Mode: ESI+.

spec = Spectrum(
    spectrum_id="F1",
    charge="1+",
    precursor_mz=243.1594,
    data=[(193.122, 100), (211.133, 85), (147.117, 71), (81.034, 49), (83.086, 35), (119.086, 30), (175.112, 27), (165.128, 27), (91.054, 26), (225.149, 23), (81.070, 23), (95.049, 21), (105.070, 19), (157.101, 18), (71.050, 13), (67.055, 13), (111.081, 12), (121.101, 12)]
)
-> Likely formula C13H22O4 ([M+H]+, ion C13H23O4+). Estimated probability 0.95. Retention time: 598 s.
Fragment ions: 225.149 C13H21O3+ (loss of H2O) | 211.133 C12H19O3+ (loss of CH4O) | 193.122 C12H17O2+ (loss of CH6O2) | 175.112 C12H15O+ (loss of CH8O3) | 165.128 C11H17O+ (loss of C2H6O3) | 157.101 C12H13+ (loss of CH10O4) | 147.117 C11H15+ (loss of C2H8O4) | 119.086 C9H11+ | 111.081 C7H11O+ | 105.070 C8H9+ | 95.049 C6H7O+ | 91.054 C7H7+ | 83.086 C6H11+ | 81.070 C6H9+ | 81.034 C5H5O+ | 71.050 C4H7O+ | 67.055 C5H7+

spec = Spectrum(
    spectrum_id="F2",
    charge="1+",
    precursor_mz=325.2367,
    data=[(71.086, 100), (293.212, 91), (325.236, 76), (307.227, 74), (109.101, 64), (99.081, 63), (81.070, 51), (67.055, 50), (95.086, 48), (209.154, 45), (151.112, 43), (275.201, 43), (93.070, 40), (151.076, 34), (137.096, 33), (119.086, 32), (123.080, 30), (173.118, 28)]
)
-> No annotation. Retention time: 598 s.

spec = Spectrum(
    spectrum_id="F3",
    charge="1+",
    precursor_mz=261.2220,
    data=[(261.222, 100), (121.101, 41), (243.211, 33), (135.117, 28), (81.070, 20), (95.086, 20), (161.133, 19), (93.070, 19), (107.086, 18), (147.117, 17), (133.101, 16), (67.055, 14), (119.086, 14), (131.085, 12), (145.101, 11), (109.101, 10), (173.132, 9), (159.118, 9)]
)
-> The ion is C18H29O+. Class: Fatty Acyls. Estimated probability 1.00. Retention time: 601 s.
Fragment ions: 261.222 precursor | 243.211 C18H27+ (loss of H2O) | 173.132 C13H17+ (loss of C5H12O) | 161.133 C12H17+ | 159.118 C12H15+ | 147.117 C11H15+ | 145.101 C11H13+ | 131.085 C10H11+ | 119.086 C9H11+ | 109.101 C8H13+ | 107.086 C8H11+ | 95.086 C7H11+ | 93.070 C7H9+ | 81.070 C6H9+ | 67.055 C5H7+

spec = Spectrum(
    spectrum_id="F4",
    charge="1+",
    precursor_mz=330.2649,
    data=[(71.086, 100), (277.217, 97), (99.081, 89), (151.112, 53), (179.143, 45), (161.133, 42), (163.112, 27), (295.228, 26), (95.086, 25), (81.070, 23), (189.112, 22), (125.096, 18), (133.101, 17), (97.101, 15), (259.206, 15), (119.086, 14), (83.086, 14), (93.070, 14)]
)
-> Likely formula C18H32O4 ([M+NH4]+, ion C18H36NO4+). Estimated probability 0.98. Retention time: 601 s.
Fragment ions: 295.228 C18H31O3+ (loss of H2O + NH3) | 277.217 C18H29O2+ (loss of 2 H2O + NH3) | 259.206 C18H27O+ (loss of H9NO3) | 189.112 C9H17O4+ | 179.143 C12H19O+ | 163.112 C11H15O+ | 161.133 C12H17+ | 151.112 C10H15O+ | 125.096 C8H13O+ | 119.086 C9H11+ | 99.081 C6H11O+ | 97.101 C7H13+ | 95.086 C7H11+ | 93.070 C7H9+ | 83.086 C6H11+ | 81.070 C6H9+ | 71.086 C5H11+

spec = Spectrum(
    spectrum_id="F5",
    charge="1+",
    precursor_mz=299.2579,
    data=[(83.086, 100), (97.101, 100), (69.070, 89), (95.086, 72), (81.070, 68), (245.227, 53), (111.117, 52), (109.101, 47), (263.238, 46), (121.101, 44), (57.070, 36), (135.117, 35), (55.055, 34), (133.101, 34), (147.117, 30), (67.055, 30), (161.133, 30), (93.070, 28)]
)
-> The ion is C18H35O3+. Estimated probability 1.00. Retention time: 604 s.
Fragment ions: 263.238 C18H31O+ (loss of 2 H2O) | 245.227 C18H29+ (loss of 3 H2O) | 161.133 C12H17+ | 147.117 C11H15+ | 111.117 C8H15+ | 109.101 C8H13+ | 97.101 C7H13+ | 95.086 C7H11+ | 93.070 C7H9+ | 83.086 C6H11+ | 81.070 C6H9+ | 69.070 C5H9+ | 67.055 C5H7+ | 57.070 C4H9+ | 55.055 C4H7+

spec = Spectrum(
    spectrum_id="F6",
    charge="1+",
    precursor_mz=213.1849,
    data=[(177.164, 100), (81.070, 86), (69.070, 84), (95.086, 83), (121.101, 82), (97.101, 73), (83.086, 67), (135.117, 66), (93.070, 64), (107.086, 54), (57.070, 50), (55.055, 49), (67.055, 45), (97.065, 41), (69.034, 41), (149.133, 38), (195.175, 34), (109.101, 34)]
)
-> The ion is C13H25O2+. Estimated probability 1.00. Retention time: 607 s.
Fragment ions: 195.175 C13H23O+ (loss of H2O) | 177.164 C13H21+ (loss of 2 H2O) | 149.133 C11H17+ (loss of C2H8O2) | 109.101 C8H13+ | 107.086 C8H11+ | 97.101 C7H13+ | 97.065 C6H9O+ | 95.086 C7H11+ | 93.070 C7H9+ | 83.086 C6H11+ | 81.070 C6H9+ | 69.070 C5H9+ | 69.034 C4H5O+ | 67.055 C5H7+ | 57.070 C4H9+ | 55.055 C4H7+
Candidates, with the chance of each: 13-Hydroxytridecanoic acid, O=C(O)CCCCCCCCCCCCO as [M+H-H2O]+ 4% | delta-Tridecalactone, CCCCCCCCC1CCCC(=O)O1 as [M+H]+ 4% | 8-hydroxytridecanoic acid, CCCCCC(O)CCCCCCC(=O)O as [M+H-H2O]+ 3% | not listed 89%

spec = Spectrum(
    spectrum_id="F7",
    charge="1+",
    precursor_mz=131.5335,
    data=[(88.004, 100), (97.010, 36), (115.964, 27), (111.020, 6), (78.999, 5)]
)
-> Unknown. Retention time: 607 s.

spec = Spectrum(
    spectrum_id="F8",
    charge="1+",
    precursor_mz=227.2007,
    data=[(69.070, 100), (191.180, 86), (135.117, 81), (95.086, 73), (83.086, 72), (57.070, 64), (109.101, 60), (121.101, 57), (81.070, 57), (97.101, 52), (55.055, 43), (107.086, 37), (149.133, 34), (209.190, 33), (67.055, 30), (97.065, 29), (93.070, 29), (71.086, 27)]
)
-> The ion is C14H27O2+. Estimated probability 1.00. Retention time: 611 s.
Fragment ions: 209.190 C14H25O+ (loss of H2O) | 191.180 C14H23+ (loss of 2 H2O) | 149.133 C11H17+ (loss of C3H10O2) | 109.101 C8H13+ | 107.086 C8H11+ | 97.101 C7H13+ | 97.065 C6H9O+ | 95.086 C7H11+ | 93.070 C7H9+ | 83.086 C6H11+ | 81.070 C6H9+ | 71.086 C5H11+ | 69.070 C5H9+ | 67.055 C5H7+ | 57.070 C4H9+ | 55.055 C4H7+

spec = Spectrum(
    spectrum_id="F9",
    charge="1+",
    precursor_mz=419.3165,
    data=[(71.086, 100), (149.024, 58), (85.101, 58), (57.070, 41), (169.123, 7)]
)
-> Precursor ion composition C26H43O4+; no structure assigned. Retention time: 613 s.
Fragment ions: 169.123 C10H17O2+ | 149.024 C8H5O3+ | 85.101 C6H13+ | 71.086 C5H11+ | 57.070 C4H9+

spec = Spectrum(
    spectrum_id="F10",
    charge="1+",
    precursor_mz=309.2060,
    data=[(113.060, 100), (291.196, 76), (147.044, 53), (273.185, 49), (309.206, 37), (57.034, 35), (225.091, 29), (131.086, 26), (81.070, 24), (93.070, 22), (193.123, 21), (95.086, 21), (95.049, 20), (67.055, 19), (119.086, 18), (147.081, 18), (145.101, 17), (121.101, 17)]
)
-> The ion is C18H29O4+. Estimated probability 1.00. Retention time: 613 s.
Fragment ions: 309.206 precursor | 291.196 C18H27O3+ (loss of H2O) | 273.185 C18H25O2+ (loss of 2 H2O) | 193.123 C12H17O2+ | 147.081 C10H11O+ | 147.044 C9H7O2+ | 145.101 C11H13+ | 131.086 C10H11+ | 119.086 C9H11+ | 113.060 C6H9O2+ | 95.086 C7H11+ | 95.049 C6H7O+ | 93.070 C7H9+ | 81.070 C6H9+ | 67.055 C5H7+ | 57.034 C3H5O+

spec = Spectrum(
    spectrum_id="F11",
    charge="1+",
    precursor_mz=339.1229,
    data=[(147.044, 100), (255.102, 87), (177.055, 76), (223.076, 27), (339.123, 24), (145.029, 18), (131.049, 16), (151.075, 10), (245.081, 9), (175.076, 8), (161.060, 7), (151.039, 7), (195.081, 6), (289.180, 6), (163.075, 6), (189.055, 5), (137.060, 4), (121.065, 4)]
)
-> Neutral formula C20H18O5 ([M+H]+); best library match Demethoxycurcumin, SMILES COc1cc(C=CC(=O)CC(=O)C=Cc2ccc(O)cc2)ccc1O. Retention time: 615 s.
Fragment ions: 339.123 precursor | 255.102 C16H15O3+ (loss of C4H4O2) | 223.076 C15H11O2+ | 195.081 C14H11O+ | 189.055 C11H9O3+ | 177.055 C10H9O3+ feruloyl acylium | 175.076 C11H11O2+ | 161.060 C10H9O2+ (piece *CC(=O)C=Cc1ccc(O)cc1) | 151.075 C9H11O2+ | 151.039 C8H7O3+ | 147.044 C9H7O2+ coumaroyl acylium | 145.029 C9H5O2+ | 137.060 C8H9O2+ | 131.049 C9H7O+ | 121.065 C8H9O+ (piece *C=Cc1ccc(O)cc1)

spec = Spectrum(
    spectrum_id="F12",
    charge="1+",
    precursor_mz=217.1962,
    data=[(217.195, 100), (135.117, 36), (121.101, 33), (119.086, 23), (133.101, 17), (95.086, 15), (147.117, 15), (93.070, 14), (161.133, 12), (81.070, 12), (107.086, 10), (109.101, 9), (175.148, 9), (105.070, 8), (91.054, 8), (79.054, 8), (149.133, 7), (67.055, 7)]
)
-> The ion is C16H25+. Estimated probability 1.00. Retention time: 616 s.
Fragment ions: 217.195 precursor | 175.148 C13H19+ (loss of C3H6) | 161.133 C12H17+ (loss of C4H8) | 149.133 C11H17+ (loss of C5H8) | 147.117 C11H15+ (loss of C5H10) | 119.086 C9H11+ (loss of C7H14) | 109.101 C8H13+ | 107.086 C8H11+ | 105.070 C8H9+ | 95.086 C7H11+ | 93.070 C7H9+ | 91.054 C7H7+ | 81.070 C6H9+ | 79.054 C6H7+ | 67.055 C5H7+

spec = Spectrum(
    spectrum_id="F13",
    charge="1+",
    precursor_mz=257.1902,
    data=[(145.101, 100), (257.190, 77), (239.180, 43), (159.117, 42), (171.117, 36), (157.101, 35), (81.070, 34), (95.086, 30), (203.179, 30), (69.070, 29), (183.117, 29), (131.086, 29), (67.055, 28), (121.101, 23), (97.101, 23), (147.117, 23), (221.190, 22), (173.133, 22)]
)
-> The ion is C18H25O+. Estimated probability 1.00. Retention time: 619 s.
Fragment ions: 257.190 precursor | 239.180 C18H23+ (loss of H2O) | 203.179 C15H23+ (loss of C3H2O) | 183.117 C14H15+ (loss of C4H10O) | 173.133 C13H17+ (loss of C5H8O) | 171.117 C13H15+ (loss of C5H10O) | 159.117 C12H15+ (loss of C6H10O) | 157.101 C12H13+ | 147.117 C11H15+ | 145.101 C11H13+ | 131.086 C10H11+ | 97.101 C7H13+ | 95.086 C7H11+ | 81.070 C6H9+ | 69.070 C5H9+ | 67.055 C5H7+

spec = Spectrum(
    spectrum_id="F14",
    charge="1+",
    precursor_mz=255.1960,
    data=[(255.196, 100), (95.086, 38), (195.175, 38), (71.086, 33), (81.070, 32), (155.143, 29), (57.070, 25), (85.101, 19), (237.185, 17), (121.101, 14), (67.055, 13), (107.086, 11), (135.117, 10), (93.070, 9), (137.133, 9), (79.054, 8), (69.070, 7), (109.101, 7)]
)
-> Level 3: related to the [M+H-H2O]+ ion of 8-hydroxy-8-(3-octyloxiran-2-yl)octanoic acid, CCCCCCCCC1OC1C(O)CCCCCCC(=O)O, with -C3H6 (-42.0470 Da). Ion formula C15H27O3+. The formula is firmer than the structure. Retention time: 623 s.
Fragment ions: 255.196 precursor | 237.185 C15H25O2+ (loss of H2O) | 155.143 C10H19O+ | 137.133 C10H17+ | 109.101 C8H13+ | 107.086 C8H11+ | 95.086 C7H11+ | 93.070 C7H9+ | 85.101 C6H13+ | 81.070 C6H9+ | 79.054 C6H7+ | 71.086 C5H11+ | 69.070 C5H9+ | 67.055 C5H7+ | 57.070 C4H9+

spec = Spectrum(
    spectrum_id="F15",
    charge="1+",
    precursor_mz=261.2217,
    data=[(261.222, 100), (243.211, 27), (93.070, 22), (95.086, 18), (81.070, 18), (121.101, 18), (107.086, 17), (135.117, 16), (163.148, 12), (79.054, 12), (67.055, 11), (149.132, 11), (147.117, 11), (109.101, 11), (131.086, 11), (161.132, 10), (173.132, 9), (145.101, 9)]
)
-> The ion is C18H29O+. Estimated probability 1.00. Retention time: 625 s.
Fragment ions: 261.222 precursor | 243.211 C18H27+ (loss of H2O) | 173.132 C13H17+ (loss of C5H12O) | 163.148 C12H19+ (loss of C6H10O) | 161.132 C12H17+ | 149.132 C11H17+ | 147.117 C11H15+ | 145.101 C11H13+ | 131.086 C10H11+ | 109.101 C8H13+ | 107.086 C8H11+ | 95.086 C7H11+ | 93.070 C7H9+ | 81.070 C6H9+ | 79.054 C6H7+ | 67.055 C5H7+

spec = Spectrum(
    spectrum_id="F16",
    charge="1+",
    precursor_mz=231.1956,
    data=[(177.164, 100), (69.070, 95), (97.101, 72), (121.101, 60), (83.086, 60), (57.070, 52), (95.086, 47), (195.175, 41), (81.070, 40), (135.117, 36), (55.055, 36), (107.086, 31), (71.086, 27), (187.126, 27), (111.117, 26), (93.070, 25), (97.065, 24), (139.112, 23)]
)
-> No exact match. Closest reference: 12-Hydroxy lauric acid, O=C(O)CCCCCCCCCCCO ([M+H]+ 217.1798), shifted by +14.0157 (+CH2). Likely C13H26O3, observed as [M+H]+. Reads as one more CH2 (methylated form or homolog). The formula is firmer than the structure. Retention time: 625 s.
Fragment ions: 195.175 C13H23O+ (loss of 2 H2O) | 177.164 C13H21+ (loss of 3 H2O) | 111.117 C8H15+ | 107.086 C8H11+ | 97.101 C7H13+ | 97.065 C6H9O+ | 95.086 C7H11+ | 93.070 C7H9+ | 83.086 C6H11+ | 81.070 C6H9+ | 71.086 C5H11+ | 69.070 C5H9+ | 57.070 C4H9+ | 55.055 C4H7+

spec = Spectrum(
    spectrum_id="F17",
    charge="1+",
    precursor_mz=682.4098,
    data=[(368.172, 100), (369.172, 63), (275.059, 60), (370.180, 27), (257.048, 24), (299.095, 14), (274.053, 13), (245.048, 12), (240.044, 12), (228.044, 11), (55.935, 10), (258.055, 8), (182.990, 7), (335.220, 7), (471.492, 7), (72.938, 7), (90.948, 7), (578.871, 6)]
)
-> Unknown. Retention time: 626 s.

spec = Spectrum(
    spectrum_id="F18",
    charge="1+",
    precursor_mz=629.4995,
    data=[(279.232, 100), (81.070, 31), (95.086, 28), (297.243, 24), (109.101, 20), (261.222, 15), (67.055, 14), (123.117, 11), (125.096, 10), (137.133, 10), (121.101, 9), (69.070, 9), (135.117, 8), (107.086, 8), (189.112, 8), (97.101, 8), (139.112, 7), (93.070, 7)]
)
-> The ion is C36H69O8+. Estimated probability 0.99. Retention time: 627 s.
Fragment ions: 297.243 C18H33O3+ | 279.232 C18H31O2+ | 261.222 C18H29O+ | 189.112 C9H17O4+ | 139.112 C9H15O+ | 137.133 C10H17+ | 125.096 C8H13O+ | 123.117 C9H15+ | 109.101 C8H13+ | 107.086 C8H11+ | 97.101 C7H13+ | 95.086 C7H11+ | 93.070 C7H9+ | 81.070 C6H9+ | 69.070 C5H9+ | 67.055 C5H7+

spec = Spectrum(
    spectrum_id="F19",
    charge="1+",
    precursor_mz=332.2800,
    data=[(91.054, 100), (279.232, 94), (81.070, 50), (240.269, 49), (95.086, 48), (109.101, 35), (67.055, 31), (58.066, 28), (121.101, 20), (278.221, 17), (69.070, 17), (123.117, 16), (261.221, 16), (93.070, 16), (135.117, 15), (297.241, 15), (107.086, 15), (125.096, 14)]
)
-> The ion is C18H38NO4+. Class: Fatty Acyls. Estimated probability 0.99. Retention time: 628 s.
Fragment ions: 279.232 C18H31O2+ (loss of 2 H2O + NH3) | 261.221 C18H29O+ (loss of H9NO3) | 240.269 C16H34N+ (loss of C2H4O4) | 125.096 C8H13O+ | 123.117 C9H15+ | 109.101 C8H13+ | 107.086 C8H11+ | 95.086 C7H11+ | 93.070 C7H9+ | 91.054 C7H7+ | 81.070 C6H9+ | 69.070 C5H9+ | 67.055 C5H7+

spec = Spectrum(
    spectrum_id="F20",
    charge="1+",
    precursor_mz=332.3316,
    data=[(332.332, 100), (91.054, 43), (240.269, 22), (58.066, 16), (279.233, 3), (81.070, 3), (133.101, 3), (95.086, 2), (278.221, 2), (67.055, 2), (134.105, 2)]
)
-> Benzyl-dimethyl-tetradecylammonium, CCCCCCCCCCCCCC[N+](C)(C)Cc1ccccc1 or a close isomer (C23H42N, [M]+). Class: Benzene and substituted derivatives. Estimated probability 0.93. Retention time: 630 s.
Fragment ions: 332.332 precursor | 240.269 C16H34N+ (loss of C7H8) | 95.086 C7H11+ | 91.054 C7H7+ | 81.070 C6H9+ | 67.055 C5H7+ | 58.066 C3H8N+
Candidates for C23H42N [M]+, with the chance of each: Benzyl-dimethyl-tetradecylammonium, CCCCCCCCCCCCCC[N+](C)(C)Cc1ccccc1 93% | not listed 7%

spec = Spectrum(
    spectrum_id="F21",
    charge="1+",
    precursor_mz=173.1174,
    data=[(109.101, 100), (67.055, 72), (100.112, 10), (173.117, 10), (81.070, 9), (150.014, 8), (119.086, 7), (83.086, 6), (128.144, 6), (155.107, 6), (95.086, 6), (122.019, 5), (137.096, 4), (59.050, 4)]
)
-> The ion is C9H17O3+. Estimated probability 1.00. Retention time: 631 s.
Fragment ions: 173.117 precursor | 155.107 C9H15O2+ (loss of H2O) | 137.096 C9H13O+ (loss of 2 H2O) | 119.086 C9H11+ (loss of 3 H2O) | 109.101 C8H13+ (loss of CH2O2 + H2O) | 95.086 C7H11+ (loss of C2H6O3) | 83.086 C6H11+ (loss of C3H6O3) | 81.070 C6H9+ (loss of C3H8O3) | 67.055 C5H7+ | 59.050 C3H7O+

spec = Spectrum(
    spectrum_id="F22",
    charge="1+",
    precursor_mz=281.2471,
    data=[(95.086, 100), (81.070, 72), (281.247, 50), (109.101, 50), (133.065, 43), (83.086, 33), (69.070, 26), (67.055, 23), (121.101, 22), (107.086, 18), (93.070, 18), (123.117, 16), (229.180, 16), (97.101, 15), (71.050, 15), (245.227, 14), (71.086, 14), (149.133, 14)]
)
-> The ion is C18H33O2+. Estimated probability 1.00. Retention time: 632 s.
Fragment ions: 281.247 precursor | 245.227 C18H29+ (loss of 2 H2O) | 149.133 C11H17+ | 123.117 C9H15+ | 109.101 C8H13+ | 107.086 C8H11+ | 97.101 C7H13+ | 95.086 C7H11+ | 93.070 C7H9+ | 83.086 C6H11+ | 81.070 C6H9+ | 71.086 C5H11+ | 71.050 C4H7O+ | 69.070 C5H9+ | 67.055 C5H7+

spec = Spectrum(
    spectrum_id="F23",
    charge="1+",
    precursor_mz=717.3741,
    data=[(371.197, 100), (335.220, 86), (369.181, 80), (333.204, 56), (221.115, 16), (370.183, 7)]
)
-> Unknown. Retention time: 637 s.

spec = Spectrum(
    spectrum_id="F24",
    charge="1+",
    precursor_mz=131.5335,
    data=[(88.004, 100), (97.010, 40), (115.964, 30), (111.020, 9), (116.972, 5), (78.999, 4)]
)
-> Not annotated. Retention time: 638 s.

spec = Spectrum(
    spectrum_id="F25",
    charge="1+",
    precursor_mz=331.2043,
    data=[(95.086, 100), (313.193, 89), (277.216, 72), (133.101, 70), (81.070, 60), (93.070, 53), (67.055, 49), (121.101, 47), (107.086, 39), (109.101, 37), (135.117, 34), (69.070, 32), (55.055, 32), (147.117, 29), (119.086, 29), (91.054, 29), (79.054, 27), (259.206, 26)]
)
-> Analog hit: FA 18:1;O2 | [M+H-H2O]+ | delta +33.9610 | +Cl -H. Ion formula C18H32ClO3+. The scaffold is a hypothesis. Retention time: 638 s.
Fragment ions: 313.193 C18H30ClO2+ (loss of H2O) | 147.117 C11H15+ | 119.086 C9H11+ | 109.101 C8H13+ | 107.086 C8H11+ | 95.086 C7H11+ | 93.070 C7H9+ | 91.054 C7H7+ | 81.070 C6H9+ | 79.054 C6H7+ | 69.070 C5H9+ | 67.055 C5H7+ | 55.055 C4H7+

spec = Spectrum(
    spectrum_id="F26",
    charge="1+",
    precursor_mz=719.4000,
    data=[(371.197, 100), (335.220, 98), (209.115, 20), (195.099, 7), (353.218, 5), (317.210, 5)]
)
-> No confident match or formula. Retention time: 639 s.

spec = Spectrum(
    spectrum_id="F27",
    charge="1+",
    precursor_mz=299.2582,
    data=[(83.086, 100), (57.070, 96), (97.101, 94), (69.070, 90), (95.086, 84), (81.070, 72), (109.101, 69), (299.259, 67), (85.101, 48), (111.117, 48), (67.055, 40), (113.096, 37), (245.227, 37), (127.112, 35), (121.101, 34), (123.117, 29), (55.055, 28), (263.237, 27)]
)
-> The ion is C18H35O3+. Estimated probability 1.00. Retention time: 641 s.
Fragment ions: 299.259 precursor | 263.237 C18H31O+ (loss of 2 H2O) | 245.227 C18H29+ (loss of 3 H2O) | 127.112 C8H15O+ | 123.117 C9H15+ | 113.096 C7H13O+ | 111.117 C8H15+ | 109.101 C8H13+ | 97.101 C7H13+ | 95.086 C7H11+ | 85.101 C6H13+ | 83.086 C6H11+ | 81.070 C6H9+ | 69.070 C5H9+ | 67.055 C5H7+ | 57.070 C4H9+ | 55.055 C4H7+

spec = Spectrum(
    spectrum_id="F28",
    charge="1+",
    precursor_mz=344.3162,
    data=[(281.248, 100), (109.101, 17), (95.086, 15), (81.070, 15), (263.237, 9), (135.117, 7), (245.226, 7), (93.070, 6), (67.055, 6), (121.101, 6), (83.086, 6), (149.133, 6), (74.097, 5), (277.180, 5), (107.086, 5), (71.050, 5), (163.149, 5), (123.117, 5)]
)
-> Likely formula C20H38O3 ([M+NH4]+, ion C20H42NO3+). Estimated probability 0.94. Retention time: 641 s.
Fragment ions: 281.248 C18H33O2+ (loss of C2H9NO) | 263.237 C18H31O+ (loss of C2H11NO2) | 245.226 C18H29+ (loss of C2H13NO3) | 163.149 C12H19+ | 149.133 C11H17+ | 123.117 C9H15+ | 109.101 C8H13+ | 107.086 C8H11+ | 95.086 C7H11+ | 93.070 C7H9+ | 83.086 C6H11+ | 81.070 C6H9+ | 71.050 C4H7O+ | 67.055 C5H7+

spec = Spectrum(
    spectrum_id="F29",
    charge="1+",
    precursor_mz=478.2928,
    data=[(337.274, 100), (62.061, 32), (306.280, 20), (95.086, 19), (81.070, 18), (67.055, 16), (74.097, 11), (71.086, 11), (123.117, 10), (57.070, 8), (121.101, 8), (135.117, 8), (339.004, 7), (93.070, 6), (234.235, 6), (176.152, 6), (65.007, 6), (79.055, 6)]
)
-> Level 3: LPE 18:2 | C23H44NO7P | [M+H]+. Retention time: 645 s.
Fragment ions: 337.274 C21H37O3+ | 306.280 C20H36NO+ | 123.117 C9H15+ | 95.086 C7H11+ | 93.070 C7H9+ | 81.070 C6H9+ | 79.055 C6H7+ | 74.097 C4H12N+ | 71.086 C5H11+ | 67.055 C5H7+ | 62.061 C2H8NO+ | 57.070 C4H9+

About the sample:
Instrument: Q Exactive
Run details: method: reverse phase C18, positive ESI, Q Exactive; extract: methanol-water 1:1; material: Pickles
Project: Burger ingredients common human diet
